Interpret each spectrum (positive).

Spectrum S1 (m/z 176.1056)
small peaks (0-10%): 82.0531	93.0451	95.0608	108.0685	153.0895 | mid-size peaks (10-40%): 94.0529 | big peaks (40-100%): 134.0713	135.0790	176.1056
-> Not annotated. RT = 743 s

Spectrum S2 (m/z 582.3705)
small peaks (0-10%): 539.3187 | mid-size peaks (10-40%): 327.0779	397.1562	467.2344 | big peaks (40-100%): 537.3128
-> No confident match or formula. RT = 745 s

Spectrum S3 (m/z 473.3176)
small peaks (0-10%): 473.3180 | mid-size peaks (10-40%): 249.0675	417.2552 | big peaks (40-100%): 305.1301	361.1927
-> C29H46O3P+; most likely C29H45O3P as [M+H]+. No structure assigned. Likely class: Benzene and substituted derivatives. RT = 713 s.
Fragment ions: 249.0675 C13H14O3P+ | 305.1301 C17H22O3P+ | 361.1927 C21H30O3P+ | 417.2552 C25H38O3P+ (C4H8 lost) | 473.3180 C29H46O3P+ precursor
Chance of each structure for C29H45O3P [M+H]+: CC(C)(C)c1ccc(OP(C)(=O)Oc2ccc(C(C)(C)C)cc2C(C)(C)C)c(C(C)(C)C)c1, p=0.25 | bis(2,4-ditert-butylphenyl) methyl phosphite, COP(Oc1ccc(C(C)(C)C)cc1C(C)(C)C)Oc1ccc(C(C)(C)C)cc1C(C)(C)C, p=0.14 | Cc1cc(C(C)(C)C)c(OP(O)Oc2ccc(C(C)(C)C)cc2C(C)(C)C)c(C(C)(C)C)c1, p=0.11 | none of these, p=0.50

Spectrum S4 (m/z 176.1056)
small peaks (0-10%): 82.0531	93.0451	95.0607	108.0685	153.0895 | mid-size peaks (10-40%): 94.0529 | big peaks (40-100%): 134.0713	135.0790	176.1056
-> Not annotated. RT = 724 s

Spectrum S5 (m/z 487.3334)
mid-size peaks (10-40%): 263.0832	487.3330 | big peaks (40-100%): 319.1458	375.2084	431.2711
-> C30H48O3P+; most likely C30H47O3P as [M+H]+. No structure assigned. Likely class: Benzene and substituted derivatives. RT = 729 s.
Fragment ions: 263.0832 C14H16O3P+ | 319.1458 C18H24O3P+ | 375.2084 C22H32O3P+ | 431.2711 C26H40O3P+ (C4H8 lost) | 487.3330 C30H48O3P+ precursor
Chance of each structure for C30H47O3P [M+H]+: CCP(=O)(Oc1ccc(C(C)(C)C)cc1C(C)(C)C)Oc1ccc(C(C)(C)C)cc1C(C)(C)C (in silico), p=0.08 | bis(2,4-ditert-butyl-6-methylphenyl) hydrogen phosphite, Cc1cc(C(C)(C)C)cc(C(C)(C)C)c1OP(O)Oc1c(C)cc(C(C)(C)C)cc1C(C)(C)C, p=0.06 | bis(2,4-ditert-butylphenyl) ethyl phosphite, CCOP(Oc1ccc(C(C)(C)C)cc1C(C)(C)C)Oc1ccc(C(C)(C)C)cc1C(C)(C)C, p=0.04 | bis(2,6-ditert-butyl-4-methylphenyl) hydrogen phosphite, Cc1cc(C(C)(C)C)c(OP(O)Oc2c(C(C)(C)C)cc(C)cc2C(C)(C)C)c(C(C)(C)C)c1, p=0.04 | none of these, p=0.78

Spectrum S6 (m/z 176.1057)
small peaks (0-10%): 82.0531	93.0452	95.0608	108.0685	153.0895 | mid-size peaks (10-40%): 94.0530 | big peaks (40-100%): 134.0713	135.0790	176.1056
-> Unknown. RT = 737 s

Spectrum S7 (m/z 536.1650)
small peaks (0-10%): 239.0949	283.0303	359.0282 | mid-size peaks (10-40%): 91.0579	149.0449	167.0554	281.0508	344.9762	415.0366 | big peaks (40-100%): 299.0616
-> Unknown. RT = 719 s

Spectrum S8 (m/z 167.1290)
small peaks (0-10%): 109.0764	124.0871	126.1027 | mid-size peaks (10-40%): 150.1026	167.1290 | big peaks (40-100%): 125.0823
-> C8H15N4+; most likely C8H14N4 as [M+H]+. No structure assigned. RT = 728 s.
Fragment ions: 109.0764 C6H9N2+ (C2H6N2 lost) | 125.0823 C5H9N4+ (C3H6 lost) | 150.1026 C8H12N3+ (NH3 lost) | 167.1290 C8H15N4+ precursor

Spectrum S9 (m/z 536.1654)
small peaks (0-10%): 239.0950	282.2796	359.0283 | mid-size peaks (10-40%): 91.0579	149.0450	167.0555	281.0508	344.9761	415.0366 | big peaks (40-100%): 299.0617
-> Unknown. RT = 725 s

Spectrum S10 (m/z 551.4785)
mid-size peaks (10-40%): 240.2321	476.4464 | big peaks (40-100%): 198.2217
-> Best formula C33H62N2O4 as [M+H]+; not identified further. RT = 743 s.
Fragment ions: 198.2217 C13H28N+ | 240.2321 C15H30NO+ | 476.4464 C31H58NO2+ (C2H5NO2 lost)

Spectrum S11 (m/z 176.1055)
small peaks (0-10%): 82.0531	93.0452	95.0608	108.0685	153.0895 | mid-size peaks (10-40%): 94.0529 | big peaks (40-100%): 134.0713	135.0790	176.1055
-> Not annotated. RT = 712 s

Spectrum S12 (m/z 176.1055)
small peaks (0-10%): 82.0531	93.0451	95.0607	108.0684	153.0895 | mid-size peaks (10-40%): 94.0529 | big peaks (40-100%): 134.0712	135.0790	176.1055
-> Unassigned. RT = 719 s

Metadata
Species: Pseudo-nitzschia delicatissima
Mass spectrometer: Q Exactive
Study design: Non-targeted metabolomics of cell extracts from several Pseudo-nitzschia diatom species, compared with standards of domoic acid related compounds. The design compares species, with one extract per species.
This injection: material: cell extract; extract: 20% methanol; method: Q Exactive, positive mode, top5 DDA
Study: Pseudonitzschia Cell Extracts 191228
